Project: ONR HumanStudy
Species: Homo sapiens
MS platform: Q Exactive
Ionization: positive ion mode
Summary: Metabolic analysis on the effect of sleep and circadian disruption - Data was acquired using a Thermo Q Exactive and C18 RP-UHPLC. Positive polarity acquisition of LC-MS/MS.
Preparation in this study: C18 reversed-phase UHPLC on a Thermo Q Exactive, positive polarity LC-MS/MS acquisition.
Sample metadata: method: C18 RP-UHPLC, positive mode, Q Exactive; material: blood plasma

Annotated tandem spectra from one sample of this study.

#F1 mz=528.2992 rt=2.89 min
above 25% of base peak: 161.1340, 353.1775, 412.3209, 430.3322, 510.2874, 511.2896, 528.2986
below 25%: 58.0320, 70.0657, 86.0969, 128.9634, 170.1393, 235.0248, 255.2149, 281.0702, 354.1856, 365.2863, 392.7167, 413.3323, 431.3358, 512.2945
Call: C27H46NO7S+; most likely C27H45NO7S as [M+H]+. No structure assigned. Likely class: Steroids and steroid derivatives. Confidence 0.95.
Assigned peaks: 70.0657 C4H8N+; 86.0969 C5H12N+; 235.0248 C11H7O6+; 255.2149 C16H31S+; 281.0702 C10H17O7S+; 353.1775 C19H29O4S+; 412.3209 C24H46NO2S+; 430.3322 C27H44NO3+; 510.2874 C27H44NO6S+; 528.2986 C27H46NO7S+ precursor

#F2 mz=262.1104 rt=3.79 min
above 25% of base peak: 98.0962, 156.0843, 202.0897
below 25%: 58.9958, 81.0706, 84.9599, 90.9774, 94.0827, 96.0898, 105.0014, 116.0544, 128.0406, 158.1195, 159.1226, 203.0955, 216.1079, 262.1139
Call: C11H20NO4S+; most likely C11H19NO4S as [M+H]+. No structure assigned. Likely class: Carboxylic acids and derivatives. Confidence 0.94.
Assigned peaks: 98.0962 C6H12N+; 105.0014 C3H5O2S+; 156.0843 C8H14NS+; 202.0897 C9H16NO2S+

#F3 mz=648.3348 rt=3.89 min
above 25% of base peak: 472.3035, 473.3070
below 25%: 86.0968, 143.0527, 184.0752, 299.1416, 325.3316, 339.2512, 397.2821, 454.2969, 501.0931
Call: C32H51NNaO11+; most likely C32H51NO11 as [M+Na]+. No structure assigned. Likely class: Steroids and steroid derivatives. Confidence 0.95.
Assigned peaks: 184.0752 C12H10NO+; 454.2969 C28H40NO4+; 472.3035 C26H43NNaO5+
Candidates for C32H51NO11 [M+Na]+, with the chance of each: Glycochenodeoxycholic acid 3-glucuronide, CC(CCC(=O)NCC(=O)O)C1CCC2C3C(O)CC4CC(OC5OC(C(=O)O)C(O)C(O)C5O)CCC4(C)C3CCC12C 0.14; CC(CCC(=O)NCC(=O)O)C1CCC2C3CCC4CC(OC5OC(C(=O)O)C(O)C(O)C5O)CCC4(C)C3CC(O)C12C (in silico) 0.10; none of these 0.76

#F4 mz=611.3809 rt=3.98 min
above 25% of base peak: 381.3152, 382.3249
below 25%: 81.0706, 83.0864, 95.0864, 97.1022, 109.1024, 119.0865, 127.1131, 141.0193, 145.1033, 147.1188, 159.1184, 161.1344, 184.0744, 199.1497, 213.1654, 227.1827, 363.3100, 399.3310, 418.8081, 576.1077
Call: Composition C33H55O10+; not identified further. Likely class: Steroids and steroid derivatives. Confidence 0.93.
Assigned peaks: 81.0706 C6H9+; 83.0864 C6H11+; 95.0864 C7H11+; 97.1022 C7H13+; 109.1024 C8H13+; 119.0865 C9H11+; 141.0193 C6H5O4+; 199.1497 C15H19+; 213.1654 C16H21+; 363.3100 C20H43O5+; 381.3152 C27H41O+

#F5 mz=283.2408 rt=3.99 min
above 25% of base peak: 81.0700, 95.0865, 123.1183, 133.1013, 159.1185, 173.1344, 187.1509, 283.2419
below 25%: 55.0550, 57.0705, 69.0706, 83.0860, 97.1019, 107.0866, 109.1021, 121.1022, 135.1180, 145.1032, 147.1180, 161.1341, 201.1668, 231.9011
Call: Composition C21H31+; not identified further. Confidence 0.95.
Assigned peaks: 55.0550 C4H7+; 57.0705 C4H9+; 69.0706 C5H9+; 81.0700 C6H9+; 83.0860 C6H11+; 95.0865 C7H11+; 97.1019 C7H13+; 107.0866 C8H11+; 109.1021 C8H13+; 121.1022 C9H13+; 133.1013 C10H13+; 135.1180 C10H15+; 147.1180 C11H15+; 283.2419 C21H31+ precursor
Candidates for C21H34O2 [M+H-2H2O]+, with the chance of each: C=CC1CCC2C3C(O)CC4CC(O)CCC4(C)C3CCC12C 0.10; C=CC1CCC2C3CCC4CC(O)CCC4(C)C3CC(O)C12C 0.09; none of these 0.81

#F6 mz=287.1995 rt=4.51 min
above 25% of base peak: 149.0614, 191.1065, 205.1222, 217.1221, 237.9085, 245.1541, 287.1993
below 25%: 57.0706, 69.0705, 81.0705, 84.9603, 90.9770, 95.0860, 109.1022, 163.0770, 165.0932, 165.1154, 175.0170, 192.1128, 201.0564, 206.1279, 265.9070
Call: Composition C19H27O2+; not identified further. Likely class: Prenol lipids. Confidence 0.99.
Assigned peaks: 57.0706 C4H9+; 69.0705 C5H9+; 81.0705 C6H9+; 95.0860 C7H11+; 109.1022 C8H13+; 191.1065 C12H15O2+; 205.1222 C13H17O2+; 217.1221 C14H17O2+; 245.1541 C16H21O2+; 287.1993 C19H27O2+ precursor

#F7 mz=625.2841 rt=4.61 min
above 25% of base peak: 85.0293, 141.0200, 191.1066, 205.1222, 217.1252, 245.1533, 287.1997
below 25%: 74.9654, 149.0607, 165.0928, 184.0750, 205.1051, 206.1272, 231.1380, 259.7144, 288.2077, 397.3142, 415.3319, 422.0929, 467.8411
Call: Composition C31H45O13+; not identified further. Confidence 0.92.
Assigned peaks: 85.0293 C4H5O2+; 149.0607 C9H9O2+; 191.1066 C12H15O2+; 205.1222 C13H17O2+; 231.1380 C15H19O2+; 245.1533 C16H21O2+; 287.1997 C19H27O2+

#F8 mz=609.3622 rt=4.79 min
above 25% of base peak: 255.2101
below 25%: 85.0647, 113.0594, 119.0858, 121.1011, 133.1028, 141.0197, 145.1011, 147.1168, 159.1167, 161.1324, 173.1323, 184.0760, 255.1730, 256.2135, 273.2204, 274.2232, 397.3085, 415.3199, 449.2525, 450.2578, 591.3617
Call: C33H53O10+; most likely C33H52O10 as [M+H]+. No structure assigned. Likely class: Steroids and steroid derivatives. Confidence 0.97.
Assigned peaks: 85.0647 C5H9O+; 113.0594 C6H9O2+; 145.1011 C11H13+; 147.1168 C11H15+; 159.1167 C12H15+; 161.1324 C12H17+; 173.1323 C13H17+; 255.2101 C19H27+; 273.2204 C19H29O+; 397.3085 C27H41O2+; 415.3199 C27H43O3+; 449.2525 C25H37O7+

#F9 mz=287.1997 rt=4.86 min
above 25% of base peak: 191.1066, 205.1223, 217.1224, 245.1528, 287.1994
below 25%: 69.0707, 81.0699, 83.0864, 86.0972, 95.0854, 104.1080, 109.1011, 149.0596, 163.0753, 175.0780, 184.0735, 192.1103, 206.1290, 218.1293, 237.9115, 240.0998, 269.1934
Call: Composition C19H27O2+; not identified further. Confidence 0.99.
Assigned peaks: 69.0707 C5H9+; 81.0699 C6H9+; 83.0864 C6H11+; 95.0854 C7H11+; 109.1011 C8H13+; 149.0596 C9H9O2+; 163.0753 C10H11O2+; 191.1066 C12H15O2+; 205.1223 C13H17O2+; 217.1224 C14H17O2+; 245.1528 C16H21O2+; 287.1994 C19H27O2+ precursor

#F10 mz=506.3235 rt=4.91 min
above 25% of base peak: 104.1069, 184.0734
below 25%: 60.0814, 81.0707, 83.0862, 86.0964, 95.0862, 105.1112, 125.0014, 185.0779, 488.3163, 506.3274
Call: Lipid: LPC 17:2 (C25H48NO7P, [M+H]+).
Assigned peaks: 60.0814 C3H10N+; 86.0964 C5H12N+; 95.0862 C7H11+; 104.1069 C5H14NO+; 184.0734 C5H15NO4P+; 506.3274 C25H49NO7P+ precursor

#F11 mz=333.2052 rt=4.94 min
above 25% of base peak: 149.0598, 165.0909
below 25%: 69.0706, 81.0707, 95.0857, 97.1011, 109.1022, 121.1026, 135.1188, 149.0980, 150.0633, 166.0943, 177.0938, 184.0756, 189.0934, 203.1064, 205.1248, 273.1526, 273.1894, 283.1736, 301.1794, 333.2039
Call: C20H29O4+; most likely C20H28O4 as [M+H]+. No structure assigned. Confidence 0.95.
Assigned peaks: 69.0706 C5H9+; 81.0707 C6H9+; 95.0857 C7H11+; 97.1011 C7H13+; 109.1022 C8H13+; 149.0598 C9H9O2+; 165.0909 C10H13O2+; 203.1064 C13H15O2+; 301.1794 C19H25O3+; 333.2039 C20H29O4+ precursor

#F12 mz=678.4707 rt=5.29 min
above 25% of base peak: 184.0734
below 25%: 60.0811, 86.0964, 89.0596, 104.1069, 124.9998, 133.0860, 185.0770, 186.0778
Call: Composition C35H69NO9P+; not identified further. Likely class: Glycerophospholipids. Confidence 0.98.
Assigned peaks: 86.0964 C5H12N+; 124.9998 C2H6O4P+; 184.0734 C5H15NO4P+

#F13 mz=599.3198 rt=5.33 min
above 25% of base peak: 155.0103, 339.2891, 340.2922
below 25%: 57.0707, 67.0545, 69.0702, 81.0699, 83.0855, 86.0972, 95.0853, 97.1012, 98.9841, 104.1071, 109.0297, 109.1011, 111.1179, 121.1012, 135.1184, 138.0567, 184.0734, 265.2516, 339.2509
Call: C27H52O12P+; most likely C27H51O12P as [M+H]+. No structure assigned. Likely class: Glycerophospholipids. Confidence 0.94.
Assigned peaks: 67.0545 C5H7+; 69.0702 C5H9+; 81.0699 C6H9+; 83.0855 C6H11+; 95.0853 C7H11+; 97.1012 C7H13+; 98.9841 H4O4P+; 109.1011 C8H13+; 121.1012 C9H13+; 155.0103 C3H8O5P+; 265.2516 C18H33O+; 339.2891 C21H39O3+

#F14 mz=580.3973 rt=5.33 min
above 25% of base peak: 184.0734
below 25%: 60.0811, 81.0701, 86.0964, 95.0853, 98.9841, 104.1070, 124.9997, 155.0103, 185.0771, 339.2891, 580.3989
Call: Composition C29H59NO8P+; not identified further. Likely class: Glycerophospholipids. Confidence 1.00.
Assigned peaks: 86.0964 C5H12N+; 98.9841 H4O4P+; 104.1070 C5H14NO+; 124.9997 C2H6O4P+; 155.0103 C3H8O5P+; 184.0734 C5H15NO4P+; 339.2891 C21H39O3+; 580.3989 C29H59NO8P+ precursor

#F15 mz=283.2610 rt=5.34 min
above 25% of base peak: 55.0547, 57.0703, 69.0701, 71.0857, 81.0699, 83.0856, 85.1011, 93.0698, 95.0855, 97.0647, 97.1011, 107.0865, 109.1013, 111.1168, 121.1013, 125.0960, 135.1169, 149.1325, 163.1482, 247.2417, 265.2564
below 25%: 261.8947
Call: Composition C18H35O2+; not identified further. Confidence 1.00.
Assigned peaks: 55.0547 C4H7+; 57.0703 C4H9+; 69.0701 C5H9+; 71.0857 C5H11+; 81.0699 C6H9+; 83.0856 C6H11+; 85.1011 C6H13+; 93.0698 C7H9+; 95.0855 C7H11+; 97.0647 C6H9O+; 97.1011 C7H13+; 107.0865 C8H11+; 109.1013 C8H13+; 111.1168 C8H15+; 121.1013 C9H13+; 125.0960 C8H13O+; 135.1169 C10H15+; 149.1325 C11H17+; 247.2417 C18H31+

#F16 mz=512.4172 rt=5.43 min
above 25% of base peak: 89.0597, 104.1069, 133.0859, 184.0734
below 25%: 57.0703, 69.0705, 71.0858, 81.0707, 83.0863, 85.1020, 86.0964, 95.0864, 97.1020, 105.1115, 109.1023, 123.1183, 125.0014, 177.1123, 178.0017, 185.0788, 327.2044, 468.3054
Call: Composition C26H58NO8+; not identified further. Likely class: Organooxygen compounds. Confidence 0.92.
Assigned peaks: 57.0703 C4H9+; 69.0705 C5H9+; 71.0858 C5H11+; 81.0707 C6H9+; 83.0863 C6H11+; 85.1020 C6H13+; 89.0597 C4H9O2+; 95.0864 C7H11+; 97.1020 C7H13+; 109.1023 C8H13+; 133.0859 C6H13O3+; 177.1123 C8H17O4+

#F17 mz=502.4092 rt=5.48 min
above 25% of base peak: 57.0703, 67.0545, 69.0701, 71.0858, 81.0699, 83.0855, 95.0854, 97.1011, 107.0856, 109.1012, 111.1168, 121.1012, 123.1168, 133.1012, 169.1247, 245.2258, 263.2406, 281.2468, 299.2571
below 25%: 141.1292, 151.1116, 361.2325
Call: C28H56NO6+; most likely C28H52O6 as [M+NH4]+. No structure assigned. Confidence 0.97.
Assigned peaks: 57.0703 C4H9+; 67.0545 C5H7+; 69.0701 C5H9+; 71.0858 C5H11+; 81.0699 C6H9+; 83.0855 C6H11+; 95.0854 C7H11+; 97.1011 C7H13+; 107.0856 C8H11+; 109.1012 C8H13+; 111.1168 C8H15+; 121.1012 C9H13+; 123.1168 C9H15+; 133.1012 C10H13+; 151.1116 C10H15O+; 245.2258 C18H29+; 281.2468 C18H33O2+; 299.2571 C18H35O3+

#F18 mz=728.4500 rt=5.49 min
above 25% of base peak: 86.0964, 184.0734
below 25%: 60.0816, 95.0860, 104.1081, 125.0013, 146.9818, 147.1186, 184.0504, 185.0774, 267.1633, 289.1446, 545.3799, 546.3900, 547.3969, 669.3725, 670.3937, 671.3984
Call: Composition C36H68NNaO10P+; not identified further. Likely class: Glycerophospholipids. Confidence 0.94.
Assigned peaks: 86.0964 C5H12N+; 146.9818 C2H5NaO4P+; 669.3725 C33H59NaO10P+

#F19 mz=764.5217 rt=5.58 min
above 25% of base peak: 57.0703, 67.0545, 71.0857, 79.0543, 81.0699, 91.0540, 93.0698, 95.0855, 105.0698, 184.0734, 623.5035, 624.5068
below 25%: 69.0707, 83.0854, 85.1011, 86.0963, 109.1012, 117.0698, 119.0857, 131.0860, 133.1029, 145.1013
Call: Composition C43H75NO8P+; not identified further. Confidence 0.99.
Assigned peaks: 57.0703 C4H9+; 67.0545 C5H7+; 69.0707 C5H9+; 71.0857 C5H11+; 79.0543 C6H7+; 81.0699 C6H9+; 83.0854 C6H11+; 85.1011 C6H13+; 86.0963 C5H12N+; 91.0540 C7H7+; 93.0698 C7H9+; 95.0855 C7H11+; 105.0698 C8H9+; 109.1012 C8H13+; 117.0698 C9H9+; 119.0857 C9H11+; 131.0860 C10H11+; 145.1013 C11H13+; 184.0734 C5H15NO4P+; 623.5035 C41H67O4+

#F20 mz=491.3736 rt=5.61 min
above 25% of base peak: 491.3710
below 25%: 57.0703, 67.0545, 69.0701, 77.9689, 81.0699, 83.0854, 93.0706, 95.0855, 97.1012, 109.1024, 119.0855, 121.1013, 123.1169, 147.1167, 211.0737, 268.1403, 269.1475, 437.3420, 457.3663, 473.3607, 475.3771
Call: Composition C30H51O5+; not identified further. Confidence 1.00.
Assigned peaks: 57.0703 C4H9+; 67.0545 C5H7+; 69.0701 C5H9+; 81.0699 C6H9+; 83.0854 C6H11+; 93.0706 C7H9+; 95.0855 C7H11+; 97.1012 C7H13+; 109.1024 C8H13+; 119.0855 C9H11+; 121.1013 C9H13+; 123.1169 C9H15+; 147.1167 C11H15+; 211.0737 C14H11O2+; 437.3420 C30H45O2+; 473.3607 C30H49O4+; 491.3710 C30H51O5+ precursor

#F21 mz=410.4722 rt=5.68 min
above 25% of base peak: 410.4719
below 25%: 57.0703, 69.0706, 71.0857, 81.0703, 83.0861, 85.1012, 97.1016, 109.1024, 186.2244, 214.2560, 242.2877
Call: Composition C28H60N+; not identified further. Likely class: Organonitrogen compounds. Confidence 0.99.
Assigned peaks: 57.0703 C4H9+; 69.0706 C5H9+; 71.0857 C5H11+; 83.0861 C6H11+; 85.1012 C6H13+; 97.1016 C7H13+; 410.4719 C28H60N+ precursor

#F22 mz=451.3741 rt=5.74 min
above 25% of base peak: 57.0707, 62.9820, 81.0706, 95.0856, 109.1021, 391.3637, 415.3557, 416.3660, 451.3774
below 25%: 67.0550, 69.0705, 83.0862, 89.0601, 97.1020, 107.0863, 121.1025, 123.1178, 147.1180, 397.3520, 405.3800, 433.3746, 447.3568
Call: Composition C28H51O4+; not identified further. Confidence 0.97.
Assigned peaks: 57.0707 C4H9+; 67.0550 C5H7+; 69.0705 C5H9+; 81.0706 C6H9+; 83.0862 C6H11+; 95.0856 C7H11+; 97.1020 C7H13+; 107.0863 C8H11+; 109.1021 C8H13+; 121.1025 C9H13+; 123.1178 C9H15+; 147.1180 C11H15+; 415.3557 C28H47O2+; 451.3774 C28H51O4+ precursor

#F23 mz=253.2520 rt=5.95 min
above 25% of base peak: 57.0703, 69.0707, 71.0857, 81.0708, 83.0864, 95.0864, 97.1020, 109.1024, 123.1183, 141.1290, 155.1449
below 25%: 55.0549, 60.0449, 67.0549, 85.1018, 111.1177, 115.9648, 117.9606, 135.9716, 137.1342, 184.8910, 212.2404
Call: Composition C17H33O+; not identified further. Likely class: Fatty Acyls. Confidence 1.00.
Assigned peaks: 55.0549 C4H7+; 57.0703 C4H9+; 67.0549 C5H7+; 69.0707 C5H9+; 71.0857 C5H11+; 81.0708 C6H9+; 83.0864 C6H11+; 85.1018 C6H13+; 95.0864 C7H11+; 97.1020 C7H13+; 109.1024 C8H13+; 111.1177 C8H15+

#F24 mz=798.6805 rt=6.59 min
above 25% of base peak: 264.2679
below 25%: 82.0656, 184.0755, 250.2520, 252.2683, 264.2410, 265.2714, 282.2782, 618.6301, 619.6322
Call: Fragments are those of a hexosylceramide. Mass fits HexCer 18:1;O2/23:0, C47H91NO8, as [M+H]+.
Assigned peaks: 250.2520 C17H32N+; 252.2683 C17H34N+; 264.2679 C18H34N+; 282.2782 C18H36NO+

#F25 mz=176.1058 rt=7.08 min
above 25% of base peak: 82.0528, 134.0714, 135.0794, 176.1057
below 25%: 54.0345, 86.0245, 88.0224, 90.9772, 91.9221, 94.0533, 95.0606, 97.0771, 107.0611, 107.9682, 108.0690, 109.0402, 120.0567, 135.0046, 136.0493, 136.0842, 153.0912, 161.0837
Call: Composition C9H15NNaO+; not identified further. Another ion of the same compound would help confirm this. Confidence 0.91.

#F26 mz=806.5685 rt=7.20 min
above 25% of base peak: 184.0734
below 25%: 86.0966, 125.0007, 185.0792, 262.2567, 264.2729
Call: Level 3: PC 38:6 | C46H80NO8P | [M+H]+.
Assigned peaks: 86.0966 C5H12N+; 184.0734 C5H15NO4P+
